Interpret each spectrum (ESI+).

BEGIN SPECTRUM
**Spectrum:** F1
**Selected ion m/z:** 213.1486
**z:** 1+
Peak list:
81.070 (48) [C6H9+ loss of C6H12O3]
83.086 (62) [C6H11+ loss of C6H10O3]
88.076 (42)
89.907 (62)
93.070 (55) [C7H9+ loss of C5H12O3]
107.086 (107) [C8H11+ loss of C4H10O3]
109.101 (148) [C8H13+ loss of C4H8O3]
111.081 (121) [C7H11O+ loss of C5H10O2]
119.086 (47) [C9H11+ loss of C3H10O3]
121.101 (236) [C9H13+ loss of C3H8O3]
125.096 (450) [C8H13O+ loss of C4H8O2]
130.933 (40)
137.096 (260) [C9H13O+ loss of C3H8O2]
148.944 (186)
149.096 (38)
149.132 (107) [C11H17+ loss of CH2O2 + H2O]
153.091 (999) [C9H13O2+ loss of C3H8O]
166.954 (49)
168.102 (65)
171.194 (53)
177.127 (75) [C12H17O+ loss of 2 H2O]
195.138 (114) [C12H19O2+ loss of H2O]
END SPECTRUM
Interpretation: Ion formula C12H21O3+; adduct and structure open. (p = 1.00). It comes off at 593 s.

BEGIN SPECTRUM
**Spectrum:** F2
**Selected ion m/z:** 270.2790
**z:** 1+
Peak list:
70.066 (33) [C4H8N+]
71.086 (140) [C5H11+ loss of C12H25NO]
81.070 (351) [C6H9+ loss of C11H27NO]
83.086 (175) [C6H11+ loss of C11H25NO]
84.081 (59) [C5H10N+ loss of C12H26O]
84.985 (30)
85.102 (47) [C6H13+ loss of C11H23NO]
95.086 (346) [C7H11+ loss of C10H25NO]
97.101 (80) [C7H13+ loss of C10H23NO]
109.102 (206) [C8H13+ loss of C9H23NO]
111.044 (48)
123.117 (107) [C9H15+ loss of C8H21NO]
128.143 (78) [C8H18N+ loss of C9H18O]
144.138 (158) [C8H18NO+ loss of C9H18]
155.143 (39) [C10H19O+ loss of C7H17N]
184.923 (34)
224.037 (44)
225.123 (33)
252.268 (505) [C17H34N+ loss of H2O]
270.279 (999) [precursor]
END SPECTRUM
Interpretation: Likely formula C17H35NO ([M+H]+, ion C17H36NO+). (p = 0.94). It comes off at 580 s.

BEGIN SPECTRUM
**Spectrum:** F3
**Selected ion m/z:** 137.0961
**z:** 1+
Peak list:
70.942 (29)
79.055 (102) [C6H7+ loss of C3H6O]
81.035 (26) [C5H5O+ loss of C4H8]
81.070 (318) [C6H9+ loss of C3H4O]
88.953 (24)
91.055 (163) [C7H7+ loss of C2H6O]
92.058 (33)
93.070 (173) [C7H9+ loss of C2H4O]
94.042 (25)
95.050 (96) [C6H7O+ loss of C3H6]
95.086 (633) [C7H11+ loss of C2H2O]
107.086 (28) [C8H11+ loss of CH2O]
109.065 (133) [C7H9O+ loss of C2H4]
109.102 (282) [C8H13+ loss of CO]
111.969 (53)
119.086 (72) [C9H11+ loss of H2O]
122.037 (22)
122.073 (99) [C8H10O+•]
127.040 (34)
129.027 (18)
129.979 (36)
137.096 (999) [precursor]
END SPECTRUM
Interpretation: Ion formula C9H13O+; adduct and structure open. (p = 1.00). It comes off at 593 s.

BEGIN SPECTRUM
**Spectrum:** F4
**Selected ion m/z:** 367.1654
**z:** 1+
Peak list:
80.948 (39)
81.070 (23) [C6H9+]
95.086 (28) [C7H11+]
98.061 (32) [C5H8NO+]
123.042 (53)
137.058 (31)
140.071 (22) [C7H10NO2+]
160.076 (215) [C10H10NO+]
182.081 (130) [C9H12NO3+ loss of C12H11NO]
183.085 (22)
184.076 (32) [C12H10NO+ loss of C9H13NO3]
190.086 (48) [C11H12NO2+ loss of C10H11NO2]
226.122 (81) [C15H16NO+ loss of C6H7NO3]
237.110 (69)
238.122 (28) [C16H16NO+ loss of C5H7NO3]
266.117 (69) [C17H16NO2+ loss of C4H7NO2]
306.134 (21)
307.144 (68)
325.153 (63)
349.154 (137)
350.141 (21)
367.166 (999) [precursor]
END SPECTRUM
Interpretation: Likely formula C21H22N2O4 ([M+H]+, ion C21H23N2O4+). (p = 0.92). It comes off at 596 s.
Possible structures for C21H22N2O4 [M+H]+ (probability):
  Speradine a, CC(=O)C1=C(O)C2C3C4C(=O)N(C)c5cccc(c54)CC3C(C)(C)N2C1=O (23%)
  not listed (77%)

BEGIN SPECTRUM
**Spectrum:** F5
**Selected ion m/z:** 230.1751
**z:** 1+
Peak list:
71.086 (47) [C5H11+ loss of C7H13NO3]
79.055 (47) [C6H7+ loss of C6H17NO3]
81.070 (85) [C6H9+ loss of C6H15NO3]
83.086 (116) [C6H11+ loss of C6H13NO3]
93.070 (73) [C7H9+ loss of C5H15NO3]
95.086 (42) [C7H11+ loss of C5H13NO3]
107.086 (88) [C8H11+ loss of C4H13NO3]
109.101 (62) [C8H13+ loss of C4H11NO3]
111.081 (43) [C7H11O+ loss of C5H13NO2]
138.826 (34)
143.083 (30)
148.087 (45)
149.133 (207) [C11H17+ loss of CH7NO3]
166.159 (225) [C11H20N+ loss of CH2O2 + H2O]
167.143 (90) [C11H19O+ loss of CH5NO2]
184.095 (106)
184.170 (65) [C11H22NO+ loss of CH2O2]
194.154 (35)
212.164 (999) [C12H22NO2+ loss of H2O]
212.238 (39)
218.941 (33)
219.803 (29)
END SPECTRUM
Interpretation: Likely formula C12H23NO3 ([M+H]+, ion C12H24NO3+). Class: Fatty Acyls. (p = 0.96). It comes off at 578 s.
Possible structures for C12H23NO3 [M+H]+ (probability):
  12-amino-12-oxododecanoic acid, NC(=O)CCCCCCCCCCC(=O)O (in silico) (21%)
  not listed (79%)

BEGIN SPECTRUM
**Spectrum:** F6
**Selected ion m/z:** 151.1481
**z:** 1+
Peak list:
79.055 (53) [C6H7+ loss of C5H12]
81.071 (304) [C6H9+ loss of C5H10]
87.005 (430)
91.054 (66)
93.070 (67) [C7H9+ loss of C4H10]
95.050 (40)
95.086 (999) [C7H11+ loss of C4H8]
100.025 (87)
105.004 (71)
105.070 (57)
107.086 (163) [C8H11+ loss of C3H8]
109.065 (78)
109.102 (775) [C8H13+ loss of C3H6]
113.964 (114)
118.035 (62)
123.044 (59)
123.081 (53)
123.117 (67) [C9H15+ loss of C2H4]
128.019 (157)
131.974 (121)
146.030 (38)
151.148 (293) [precursor]
END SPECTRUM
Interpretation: Ion formula C11H19+; adduct and structure open. (p = 1.00). It comes off at 615 s.

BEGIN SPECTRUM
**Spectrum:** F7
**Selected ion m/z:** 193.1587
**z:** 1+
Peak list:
79.055 (100) [C6H7+ loss of C7H14O]
81.070 (251) [C6H9+ loss of C7H12O]
83.086 (70) [C6H11+ loss of C7H10O]
91.055 (177) [C7H7+ loss of C6H14O]
93.070 (219) [C7H9+ loss of C6H12O]
95.086 (430) [C7H11+ loss of C6H10O]
97.065 (69) [C6H9O+ loss of C7H12]
105.070 (206) [C8H9+ loss of C5H12O]
107.086 (241) [C8H11+ loss of C5H10O]
109.101 (252) [C8H13+ loss of C5H8O]
111.081 (70) [C7H11O+ loss of C6H10]
119.086 (285) [C9H11+ loss of C4H10O]
121.101 (109) [C9H13+ loss of C4H8O]
123.080 (57) [C8H11O+ loss of C5H10]
133.101 (311) [C10H13+ loss of C3H8O]
135.117 (92) [C10H15+ loss of C3H6O]
137.096 (86) [C9H13O+ loss of C4H8]
147.117 (185) [C11H15+ loss of C2H6O]
149.132 (169) [C11H17+ loss of C2H4O]
151.112 (83) [C10H15O+ loss of C3H6]
175.148 (750) [C13H19+ loss of H2O]
193.159 (999) [precursor]
END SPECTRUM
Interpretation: Ion formula C13H21O+; adduct and structure open. (p = 1.00). It comes off at 633 s.

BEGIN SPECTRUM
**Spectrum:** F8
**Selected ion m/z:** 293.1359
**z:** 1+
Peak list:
81.071 (51) [C6H9+]
91.055 (43) [C7H7+]
95.050 (31) [C6H7O+ loss of C8H15NaO4]
95.086 (23) [C7H11+ loss of C7H11NaO5]
101.060 (102) [C5H9O2+ loss of C9H13NaO3]
108.081 (26)
123.081 (37) [C8H11O+ loss of C6H11NaO4]
123.117 (23) [C9H15+ loss of C5H7NaO5]
125.096 (27) [C8H13O+ loss of C6H9NaO4]
127.073 (30) [C5H12NaO2+ loss of C9H10O3]
139.073 (48) [C6H12NaO2+ loss of C8H10O3]
145.100 (24)
153.052 (73) [C6H10NaO3+ loss of C8H12O2]
163.073 (351) [C8H12NaO2+ loss of C6H10O3]
168.103 (28)
177.017 (27) [C7H6NaO4+ loss of C7H16O]
177.055 (27)
233.081 (136)
235.094 (224) [C11H16NaO4+ loss of C3H6O]
237.283 (23)
251.056 (34)
293.136 (999) [precursor]
END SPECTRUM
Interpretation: Ion formula C14H22NaO5+; adduct and structure open. This ion alone may not settle the call. (p = 0.91). It comes off at 573 s.

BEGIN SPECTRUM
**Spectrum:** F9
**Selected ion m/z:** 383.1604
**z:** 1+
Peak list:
70.066 (59) [C4H8N+]
80.948 (69)
97.065 (40) [C6H9O+]
98.061 (120) [C5H8NO+]
105.070 (58) [C8H9+]
125.022 (44)
140.071 (192) [C7H10NO2+]
143.034 (74) [C6H7O4+]
169.051 (46)
182.081 (975) [C9H12NO3+]
184.076 (999) [C12H10NO+ loss of C9H13NO4]
185.084 (58)
210.092 (67) [C14H12NO+ loss of C7H11NO4]
215.130 (47)
226.123 (94) [C15H16NO+ loss of C6H7NO4]
254.118 (62) [C16H16NO2+ loss of C5H7NO3]
323.138 (74)
337.156 (79) [C20H21N2O3+ loss of CH2O2]
347.140 (117) [C21H19N2O3+ loss of 2 H2O]
355.164 (150)
365.150 (579) [C21H21N2O4+ loss of H2O]
383.160 (579) [precursor]
END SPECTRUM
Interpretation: Level 4: C21H22N2O5 | [M+H]+. It comes off at 636 s.

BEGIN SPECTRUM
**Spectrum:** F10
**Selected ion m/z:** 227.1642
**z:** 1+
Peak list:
81.071 (39)
83.086 (48) [C6H11+ loss of C7H12O3]
86.097 (29)
90.977 (36)
93.070 (37)
95.086 (39)
97.102 (34)
107.086 (43) [C8H11+ loss of C5H12O3]
109.065 (41) [C7H9O+ loss of C6H14O2]
111.044 (28)
111.081 (27)
121.101 (64) [C9H13+ loss of C4H10O3]
123.081 (134) [C8H11O+ loss of C5H12O2]
125.096 (34)
135.080 (39)
145.101 (27)
149.096 (38)
153.091 (92) [C9H13O2+ loss of C4H10O]
169.086 (38)
181.178 (87)
191.106 (22)
209.154 (999) [C13H21O2+ loss of H2O]
END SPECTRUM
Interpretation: Ion formula C13H23O3+; adduct and structure open. (p = 1.00). It comes off at 602 s.

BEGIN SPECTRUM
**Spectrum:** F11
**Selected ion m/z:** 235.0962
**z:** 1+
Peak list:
81.070 (173) [C6H9+ loss of C7H6O4]
91.055 (157) [C7H7+ loss of C6H8O4]
105.070 (348) [C8H9+ loss of C5H6O4]
107.086 (193) [C8H11+ loss of C5H4O4]
119.086 (140) [C9H11+ loss of C4H4O4]
133.065 (291) [C9H9O+ loss of C4H6O3]
135.080 (166) [C9H11O+ loss of C4H4O3]
139.073 (149)
147.081 (161) [C10H11O+ loss of C3H4O3]
147.117 (150) [C11H15+ loss of C2O4]
153.054 (159) [C8H9O3+ loss of C5H6O]
161.060 (150) [C10H9O2+ loss of C3H6O2]
161.096 (400) [C11H13O+ loss of C2H2O3]
170.956 (176)
175.075 (367) [C11H11O2+ loss of C2H4O2]
189.091 (500) [C12H13O2+ loss of CH2O2]
199.076 (923) [C13H11O2+ loss of 2 H2O]
207.066 (584) [C11H11O4+ loss of C2H4]
207.102 (358) [C12H15O3+ loss of CO]
217.086 (936) [C13H13O3+ loss of H2O]
217.159 (142)
235.096 (999) [precursor]
END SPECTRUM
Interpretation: Ion formula C13H15O4+; adduct and structure open. (p = 0.98). It comes off at 630 s.

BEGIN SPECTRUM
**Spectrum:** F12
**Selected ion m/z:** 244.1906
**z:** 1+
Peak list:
79.055 (38)
81.070 (134) [C6H9+ loss of C7H17NO3]
83.086 (127) [C6H11+ loss of C7H15NO3]
93.070 (56) [C7H9+ loss of C6H17NO3]
95.086 (113) [C7H11+ loss of C6H15NO3]
97.065 (41) [C6H9O+ loss of C7H17NO2]
97.102 (80) [C7H13+ loss of C6H13NO3]
100.076 (24)
107.086 (98) [C8H11+ loss of C5H15NO3]
109.101 (27)
111.081 (30)
114.091 (24)
121.101 (80) [C9H13+ loss of C4H13NO3]
124.112 (34)
131.086 (33)
163.148 (141) [C12H19+ loss of CH7NO3]
173.133 (44) [C13H17+ loss of H9NO3]
180.175 (282) [C12H22N+ loss of CH2O2 + H2O]
181.159 (56) [C12H21O+ loss of CH5NO2]
198.185 (43) [C12H24NO+ loss of CH2O2]
208.169 (35)
226.180 (999) [C13H24NO2+ loss of H2O]
END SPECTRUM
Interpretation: Likely formula C13H25NO3 ([M+H]+, ion C13H26NO3+). Class: Fatty Acyls. (p = 0.98). It comes off at 599 s.
Possible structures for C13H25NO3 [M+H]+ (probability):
  13-amino-13-oxotridecanoic acid, NC(=O)CCCCCCCCCCCC(=O)O (in silico) (21%)
  not listed (79%)

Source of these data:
Instrument: Q Exactive
Sample: run type: blank
Study: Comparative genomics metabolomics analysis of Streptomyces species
